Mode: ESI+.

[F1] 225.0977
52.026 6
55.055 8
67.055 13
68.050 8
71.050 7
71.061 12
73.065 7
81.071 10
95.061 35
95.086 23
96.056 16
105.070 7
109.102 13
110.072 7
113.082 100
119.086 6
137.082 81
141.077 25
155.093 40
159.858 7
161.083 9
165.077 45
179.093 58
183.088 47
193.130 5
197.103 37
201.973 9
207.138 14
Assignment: C9H13N4O3+; most likely C9H12N4O3 as [M+H]+. No structure assigned. tR 298 s.
Peak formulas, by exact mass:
  55.055: C4H7+
  67.055: C5H7+
  68.050: C4H6N+
  71.050: C4H7O+
  71.061: C3H7N2+
  73.065: C4H9O+
  81.071: C6H9+
  95.061: C5H7N2+
  95.086: C7H11+
  96.056: C4H6N3+
  110.072: C5H8N3+
  113.082: C4H9N4+
  137.082: C6H9N4+ (loss of C3H4O3)
  141.077: C5H9N4O+ (loss of C4H4O2)
  155.093: C6H11N4O+ (loss of C3H2O2)
  161.083: C8H9N4+ (loss of CH2O2 + H2O)
  165.077: C7H9N4O+ (loss of C2H4O2)
  179.093: C8H11N4O+ (loss of CH2O2)
  183.088: C7H11N4O2+ (loss of C2H2O)
  197.103: C8H13N4O2+ (loss of CO)

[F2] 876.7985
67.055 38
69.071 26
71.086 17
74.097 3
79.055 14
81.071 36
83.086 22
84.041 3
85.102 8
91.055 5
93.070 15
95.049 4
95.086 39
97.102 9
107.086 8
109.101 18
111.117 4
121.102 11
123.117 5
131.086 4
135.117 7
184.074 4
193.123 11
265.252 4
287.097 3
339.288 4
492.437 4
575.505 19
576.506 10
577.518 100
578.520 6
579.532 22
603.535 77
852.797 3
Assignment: [M+NH4]+ of TG 52:2, C55H102O6 (rule-based lipid annotation). tR 301 s.
Peak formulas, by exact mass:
  67.055: C5H7+
  69.071: C5H9+
  71.086: C5H11+
  79.055: C6H7+
  81.071: C6H9+
  83.086: C6H11+
  85.102: C6H13+
  91.055: C7H7+
  93.070: C7H9+
  95.086: C7H11+
  97.102: C7H13+
  107.086: C8H11+
  109.101: C8H13+
  111.117: C8H15+
  121.102: C9H13+
  123.117: C9H15+
  131.086: C10H11+
  135.117: C10H15+
  193.123: C12H17O2+
  265.252: C18H33O+
  575.505: C37H67O4+
  603.535: C39H71O4+

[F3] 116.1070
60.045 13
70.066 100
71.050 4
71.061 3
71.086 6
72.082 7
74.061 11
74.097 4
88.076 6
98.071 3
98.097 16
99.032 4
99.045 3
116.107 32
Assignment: Ion formula C6H14NO+; adduct and structure open. tR 307 s.
Peak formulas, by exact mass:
  60.045: C2H6NO+ (loss of C4H8)
  70.066: C4H8N+ (loss of C2H6O)
  71.086: C5H11+ (loss of CH3NO)
  72.082: C4H10N+ (loss of C2H4O)
  74.061: C3H8NO+ (loss of C3H6)
  88.076: C4H10NO+ (loss of C2H4)
  98.097: C6H12N+ (loss of H2O)
  116.107: C6H14NO+ (precursor)

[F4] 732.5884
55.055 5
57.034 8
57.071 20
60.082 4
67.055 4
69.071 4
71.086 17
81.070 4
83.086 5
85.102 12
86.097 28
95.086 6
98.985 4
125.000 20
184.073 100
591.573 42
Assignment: Ion formula C41H83NO7P+; adduct and structure open. tR 327 s.
Peak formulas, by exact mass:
  55.055: C4H7+
  57.034: C3H5O+
  57.071: C4H9+
  69.071: C5H9+
  71.086: C5H11+
  83.086: C6H11+
  85.102: C6H13+
  86.097: C5H12N+
  95.086: C7H11+
  125.000: C2H6O4P+
  184.073: C5H15NO4P+
  591.573: C39H75O3+

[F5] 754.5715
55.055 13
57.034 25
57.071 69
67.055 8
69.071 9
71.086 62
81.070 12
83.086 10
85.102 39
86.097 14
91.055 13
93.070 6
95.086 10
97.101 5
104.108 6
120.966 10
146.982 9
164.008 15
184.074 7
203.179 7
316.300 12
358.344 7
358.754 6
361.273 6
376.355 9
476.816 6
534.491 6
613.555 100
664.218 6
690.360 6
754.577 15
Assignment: Ion formula C41H82NNaO7P+; adduct and structure open. Another ion of the same compound would help confirm this. tR 328 s.
Peak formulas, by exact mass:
  55.055: C4H7+
  57.034: C3H5O+
  57.071: C4H9+
  67.055: C5H7+
  69.071: C5H9+
  71.086: C5H11+
  81.070: C6H9+
  83.086: C6H11+
  85.102: C6H13+
  86.097: C5H12N+
  91.055: C7H7+
  93.070: C7H9+
  95.086: C7H11+
  97.101: C7H13+
  104.108: C5H14NO+
  146.982: C2H5NaO4P+
  164.008: C2H8NNaO4P+
  316.300: C22H38N+
  358.344: C23H45NNa+
  361.273: C21H38NaO3+
  376.355: C23H47NNaO+
  534.491: C34H64NO3+
  613.555: C39H74NaO3+
  754.577: C41H82NNaO7P+ (precursor)

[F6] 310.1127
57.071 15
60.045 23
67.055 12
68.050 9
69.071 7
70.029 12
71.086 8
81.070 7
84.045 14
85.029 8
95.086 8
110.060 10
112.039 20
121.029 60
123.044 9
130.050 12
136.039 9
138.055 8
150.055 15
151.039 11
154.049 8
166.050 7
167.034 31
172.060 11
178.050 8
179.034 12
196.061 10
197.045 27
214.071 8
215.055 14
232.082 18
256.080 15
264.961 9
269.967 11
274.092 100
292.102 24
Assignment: [M+H]+ of N-acetylneuraminate (C11H19NO9); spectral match. CC(=O)NC1C(O)CC(O)(C(=O)O)OC1C(O)C(O)CO The isomer Aceneuramic acid (CC(=O)NC(C(O)CC(=O)C(=O)O)C(O)C(O)C(O)CO) fits about as well. tR 337 s.
Peak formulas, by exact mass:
  60.045: C2H6NO+
  68.050: C4H6N+
  84.045: C4H6NO+
  85.029: C4H5O2+
  110.060: C6H8NO+
  112.039: C5H6NO2+
  121.029: C7H5O2+
  123.044: C7H7O2+
  130.050: C5H8NO3+
  136.039: C7H6NO2+
  138.055: C7H8NO2+
  150.055: C8H8NO2+
  151.039: C8H7O3+
  154.049: C7H8NO3+
  166.050: C8H8NO3+
  167.034: C8H7O4+
  172.060: C7H10NO4+
  178.050: C9H8NO3+
  179.034: C9H7O4+
  196.061: C9H10NO4+
  197.045: C9H9O5+
  214.071: C9H12NO5+ (loss of C2H8O4)
  215.055: C9H11O6+ (loss of C2H9NO3)
  232.082: C9H14NO6+ (loss of C2H6O3)
  274.092: C11H16NO7+ (loss of 2 H2O)

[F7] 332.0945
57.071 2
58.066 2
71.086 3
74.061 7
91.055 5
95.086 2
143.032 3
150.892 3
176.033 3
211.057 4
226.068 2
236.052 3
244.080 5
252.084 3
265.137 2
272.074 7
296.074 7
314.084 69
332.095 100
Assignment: C11H19NO9, [M+Na]+: N-acetylneuraminate or an isomer (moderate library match). CC(=O)NC1C(O)CC(O)(C(=O)O)OC1C(O)C(O)CO. Class: Organooxygen compounds. tR 337 s.
Peak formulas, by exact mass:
  143.032: C4H8NaO4+
  244.080: C8H15NNaO6+ (loss of C3H4O3)
  252.084: C10H15NNaO5+ (loss of CH4O4)
  272.074: C9H15NNaO7+ (loss of C2H4O2)
  314.084: C11H17NNaO8+ (loss of H2O)
  332.095: C11H19NNaO9+ (precursor)

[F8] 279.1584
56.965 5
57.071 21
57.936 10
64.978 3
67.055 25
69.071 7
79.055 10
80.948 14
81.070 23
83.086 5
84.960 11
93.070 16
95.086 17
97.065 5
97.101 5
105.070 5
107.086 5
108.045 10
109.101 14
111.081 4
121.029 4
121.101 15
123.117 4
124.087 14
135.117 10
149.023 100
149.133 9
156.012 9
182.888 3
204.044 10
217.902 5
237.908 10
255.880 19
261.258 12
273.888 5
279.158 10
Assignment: Ion formula C16H23O4+; adduct and structure open. tR 399 s.
Possible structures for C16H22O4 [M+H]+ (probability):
  Dibutyl phthalate, CCCCOC(=O)c1ccccc1C(=O)OCCCC 28%
  Diisobutyl phthalate, CC(C)COC(=O)c1ccccc1C(=O)OCC(C)C 4%
  not listed 68%
Peak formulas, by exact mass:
  57.071: C4H9+
  67.055: C5H7+
  69.071: C5H9+
  79.055: C6H7+
  81.070: C6H9+
  83.086: C6H11+
  93.070: C7H9+
  95.086: C7H11+
  97.065: C6H9O+
  97.101: C7H13+
  105.070: C8H9+
  107.086: C8H11+
  109.101: C8H13+
  111.081: C7H11O+
  121.029: C7H5O2+
  121.101: C9H13+
  135.117: C10H15+
  149.023: C8H5O3+
  149.133: C11H17+
  279.158: C16H23O4+ (precursor)

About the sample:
Acquired on: Q Exactive Plus
Preparation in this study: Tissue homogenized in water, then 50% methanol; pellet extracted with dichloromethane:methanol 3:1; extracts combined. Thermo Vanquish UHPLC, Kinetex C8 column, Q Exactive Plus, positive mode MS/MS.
Run type: pooled QC
Method: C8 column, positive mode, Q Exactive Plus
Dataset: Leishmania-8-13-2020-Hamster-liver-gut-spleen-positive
